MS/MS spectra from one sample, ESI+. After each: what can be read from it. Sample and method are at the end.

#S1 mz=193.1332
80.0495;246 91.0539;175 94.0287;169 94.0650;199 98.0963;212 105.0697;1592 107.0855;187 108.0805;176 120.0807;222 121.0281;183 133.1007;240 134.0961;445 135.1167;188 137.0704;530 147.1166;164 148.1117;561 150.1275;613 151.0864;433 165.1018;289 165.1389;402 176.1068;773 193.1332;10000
Composition C11H17N2O+; not identified further. Confidence 0.99. RT 2.9 min.
Peak formulas, by exact mass: m/z 80.0495 C5H6N+; m/z 91.0539 C7H7+; m/z 94.0287 C5H4NO+; m/z 94.0650 C6H8N+; m/z 98.0963 C6H12N+; m/z 105.0697 C8H9+; m/z 107.0855 C8H11+; m/z 108.0805 C7H10N+; m/z 120.0807 C8H10N+; m/z 133.1007 C10H13+; m/z 134.0961 C9H12N+; m/z 135.1167 C10H15+; m/z 137.0704 C7H9N2O+; m/z 148.1117 C10H14N+; m/z 150.1275 C10H16N+; m/z 151.0864 C8H11N2O+; m/z 165.1018 C9H13N2O+; m/z 165.1389 C10H17N2+; m/z 176.1068 C11H14NO+; m/z 193.1332 C11H17N2O+ precursor

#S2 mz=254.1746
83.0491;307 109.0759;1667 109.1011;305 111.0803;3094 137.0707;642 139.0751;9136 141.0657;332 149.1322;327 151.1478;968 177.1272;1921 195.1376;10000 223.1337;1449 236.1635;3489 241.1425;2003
No annotation. RT 2.9 min.

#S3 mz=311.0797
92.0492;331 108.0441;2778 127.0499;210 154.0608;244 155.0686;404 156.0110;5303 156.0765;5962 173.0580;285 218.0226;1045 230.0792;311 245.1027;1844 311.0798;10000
Sulfadimethoxine, C12H14N4O4S, [M+H]+, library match (level 2). SMILES COc1cc(NS(=O)(=O)c2ccc(N)cc2)nc(OC)n1 Isomers are not excluded. Belongs to Benzene and substituted derivatives. RT 2.9 min.
Peak formulas, by exact mass: m/z 92.0492 C6H6N+ (*c1ccc(N)cc1); m/z 108.0441 C6H6NO+; m/z 127.0499 C5H7N2O2+; m/z 154.0608 C6H8N3O2+ (*Nc1cc(OC)nc(OC)n1); m/z 156.0110 C6H6NO2S+ (*S(=O)(=O)c1ccc(N)cc1); m/z 156.0765 C6H10N3O2+ (*Nc1cc(OC)nc(OC)n1); m/z 218.0226 C6H8N3O4S+ (*S(=O)(=O)Nc1cc(OC)nc(OC)n1); m/z 245.1027 C12H13N4O2+; m/z 311.0798 C12H15N4O4S+ precursor

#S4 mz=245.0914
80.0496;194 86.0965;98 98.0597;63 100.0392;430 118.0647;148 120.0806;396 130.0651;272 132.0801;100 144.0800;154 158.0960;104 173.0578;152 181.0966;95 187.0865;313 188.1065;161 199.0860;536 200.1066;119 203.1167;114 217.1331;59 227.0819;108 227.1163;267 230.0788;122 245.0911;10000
Tentative composition C13H13N2O3+. Confidence 0.81. RT 2.9 min.
Peak formulas, by exact mass: m/z 80.0496 C5H6N+; m/z 98.0597 C5H8NO+; m/z 100.0392 C4H6NO2+; m/z 118.0647 C8H8N+; m/z 120.0806 C8H10N+; m/z 130.0651 C9H8N+; m/z 132.0801 C9H10N+; m/z 144.0800 C10H10N+; m/z 158.0960 C11H12N+; m/z 187.0865 C11H11N2O+; m/z 199.0860 C12H11N2O+; m/z 227.0819 C13H11N2O2+; m/z 245.0911 C13H13N2O3+ precursor

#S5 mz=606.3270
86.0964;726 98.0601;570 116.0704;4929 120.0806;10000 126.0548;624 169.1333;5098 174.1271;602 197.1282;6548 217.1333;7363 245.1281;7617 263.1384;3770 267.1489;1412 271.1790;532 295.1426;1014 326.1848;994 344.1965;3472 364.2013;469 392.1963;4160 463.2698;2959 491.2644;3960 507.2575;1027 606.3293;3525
Ion C33H44N5O6+, likely [M+H]+ of C33H43N5O6; structure open. Confidence 1.00. RT 2.9 min.
Peak formulas, by exact mass: m/z 86.0964 C5H12N+; m/z 98.0601 C5H8NO+; m/z 116.0704 C5H10NO2+; m/z 120.0806 C8H10N+; m/z 126.0548 C6H8NO2+; m/z 169.1333 C9H17N2O+; m/z 174.1271 C12H16N+; m/z 197.1282 C10H17N2O2+; m/z 217.1333 C13H17N2O+; m/z 245.1281 C14H17N2O2+; m/z 263.1384 C14H19N2O3+; m/z 267.1489 C17H19N2O+; m/z 326.1848 C19H24N3O2+; m/z 344.1965 C19H26N3O3+; m/z 364.2013 C22H26N3O2+; m/z 392.1963 C23H26N3O3+; m/z 463.2698 C27H35N4O3+; m/z 491.2644 C28H35N4O4+; m/z 507.2575 C28H35N4O5+; m/z 606.3293 C33H44N5O6+ precursor
Structure candidates for C33H43N5O6 [M+H]+, most likely first: CC(C)C(N)C(=O)N1CCCC1C(=O)NC(Cc1ccccc1)C(=O)NC(Cc1ccccc1)C(=O)N1CCCC1C(=O)O (in silico), p=22%; none of these, p=78%

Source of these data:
Organism or sample type: Homo sapiens
Acquired on: Q Exactive
Method: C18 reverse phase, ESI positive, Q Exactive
Clinical group: no disease reported
Material: tooth powder
Extract: methanol-water (1:1)
Study: phase2 1000 teeth
Accession: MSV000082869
